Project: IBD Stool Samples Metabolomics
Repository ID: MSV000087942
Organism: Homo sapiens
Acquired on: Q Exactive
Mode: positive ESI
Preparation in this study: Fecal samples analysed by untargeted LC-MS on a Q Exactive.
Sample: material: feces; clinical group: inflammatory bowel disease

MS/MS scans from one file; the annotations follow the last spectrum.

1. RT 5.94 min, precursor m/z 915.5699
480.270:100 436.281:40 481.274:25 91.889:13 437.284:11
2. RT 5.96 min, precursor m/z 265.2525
265.253:100[C18H33O+ (precursor)] 95.086:80[C7H11+ (C11H22O lost)] 247.243:74[C18H31+ (H2O lost)] 83.086:69[C6H11+ (C12H22O lost)] 81.070:68[C6H9+ (C12H24O lost)] 97.102:47[C7H13+ (C11H20O lost)] 69.070:43[C5H9+ (C13H24O lost)] 109.102:42[C8H13+ (C10H20O lost)] 57.071:41[C4H9+] 121.102:41[C9H13+ (C9H20O lost)] 135.117:41[C10H15+ (C8H18O lost)] 107.086:39[C8H11+ (C10H22O lost)] 163.149:34[C12H19+ (C6H14O lost)] 149.133:31[C11H17+ (C7H16O lost)] 111.117:30[C8H15+ (C10H18O lost)] 67.055:29[C5H7+ (C13H26O lost)] 98.984:29 55.055:28[C4H7+] 177.165:23[C13H21+ (C5H12O lost)] 91.890:22 123.117:22[C9H15+ (C9H18O lost)] 167.108:18
3. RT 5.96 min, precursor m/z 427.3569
165.091:100[C10H13O2+] 166.094:13 109.101:10[C8H13+] 205.123:8[C13H17O2+] 81.070:8[C6H9+] 177.164:8[C13H21+] 95.086:7[C7H11+] 107.086:5[C8H11+] 69.070:5[C5H9+] 427.357:5[C29H47O2+ (precursor)] 121.102:5[C9H13+] 97.101:5[C7H13+] 119.086:4[C9H11+]

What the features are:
1 (915.5699): Not annotated.
2 (265.2525): Ion formula C18H33O+; adduct and structure open.
3 (427.3569): Best ion formula, uncertain: C29H47O2+.
